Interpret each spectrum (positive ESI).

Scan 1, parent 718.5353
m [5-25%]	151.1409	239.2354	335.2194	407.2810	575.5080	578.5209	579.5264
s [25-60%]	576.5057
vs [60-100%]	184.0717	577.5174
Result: Composition C39H77NO8P+; not identified further. Class: Glycerophospholipids. Retention 523 s.
Assigned peaks: 239.2354 = C16H31O+; 335.2194 = C20H31O4+; 576.5057 = C33H71NO4P+; 577.5174 = C37H69O4+

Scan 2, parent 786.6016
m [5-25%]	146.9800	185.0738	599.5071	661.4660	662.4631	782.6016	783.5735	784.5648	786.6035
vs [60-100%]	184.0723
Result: Composition C44H85NO8P+; not identified further. Class: Glycerophospholipids. Retention 693 s.

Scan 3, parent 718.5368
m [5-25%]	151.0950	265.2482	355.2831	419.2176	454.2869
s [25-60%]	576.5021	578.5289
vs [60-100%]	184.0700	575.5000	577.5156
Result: Composition C39H77NO8P+; not identified further. Class: Glycerophospholipids. Retention 481 s.
Assigned peaks: 151.0950 = C6H15O4+; 355.2831 = C21H39O4+; 419.2176 = C20H36O7P+; 575.5000 = C37H67O4+; 577.5156 = C37H69O4+; 578.5289 = C33H73NO4P+

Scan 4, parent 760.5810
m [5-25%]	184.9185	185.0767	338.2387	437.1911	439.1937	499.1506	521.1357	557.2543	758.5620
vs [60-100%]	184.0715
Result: phosphatidylcholine; PC 34:1; C42H82NO8P; [M+H]+. Retention 375 s.

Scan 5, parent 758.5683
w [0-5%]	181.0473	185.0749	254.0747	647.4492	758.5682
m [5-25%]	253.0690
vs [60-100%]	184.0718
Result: Fragments are those of a phosphatidylcholine. Mass fits PC 34:2, C42H80NO8P, as [M+H]+. Sum composition; the individual chains are not resolved. Retention 671 s.

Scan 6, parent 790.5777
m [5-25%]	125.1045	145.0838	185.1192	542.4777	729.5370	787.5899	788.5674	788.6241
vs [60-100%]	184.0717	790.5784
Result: Level 3: PC O-38:7 | C46H80NO7P | [M+H]+. Retention 728 s.

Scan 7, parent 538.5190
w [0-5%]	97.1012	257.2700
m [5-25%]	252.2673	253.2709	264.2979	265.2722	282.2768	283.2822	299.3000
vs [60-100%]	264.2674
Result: Lipid: Cer 18:1;O2/16:0 (C34H67NO3, [M+H]+). Retention 751 s.
Assigned peaks: 252.2673 = C17H34N+; 264.2674 = C18H34N+; 282.2768 = C18H36NO+

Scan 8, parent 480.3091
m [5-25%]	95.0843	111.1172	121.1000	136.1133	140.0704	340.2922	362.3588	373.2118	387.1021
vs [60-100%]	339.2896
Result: Level 3: LPE 18:1 | C23H46NO7P | [M+H]+. Retention 405 s.
Assigned peaks: 95.0843 = C7H11+; 111.1172 = C8H15+; 121.1000 = C9H13+; 140.0704 = C7H10NO2+; 339.2896 = C21H39O3+

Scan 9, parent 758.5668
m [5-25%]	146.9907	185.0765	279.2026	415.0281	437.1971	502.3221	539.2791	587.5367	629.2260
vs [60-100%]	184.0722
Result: PC 34:2, C42H80NO8P, [M+H]+; phosphatidylcholine by its class-specific fragments. Retention 395 s.
Assigned peaks: 587.5367 = C39H71O3+

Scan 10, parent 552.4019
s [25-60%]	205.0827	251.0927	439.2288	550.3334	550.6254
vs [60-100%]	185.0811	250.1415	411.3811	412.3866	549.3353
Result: Fragments are those of a lysophosphatidylethanolamine. Mass fits LPE 23:0, C28H58NO7P, as [M+H]+. Retention 559 s.
Assigned peaks: 185.0811 = C9H13O4+; 250.1415 = C14H20NO3+; 411.3811 = C26H51O3+

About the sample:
Organism listed for the study: Homo sapiens
Mass spectrometer: maXis
Preparation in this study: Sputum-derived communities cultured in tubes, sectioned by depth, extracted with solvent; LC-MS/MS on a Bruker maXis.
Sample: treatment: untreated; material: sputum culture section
Study: 3D WinCF Tubes
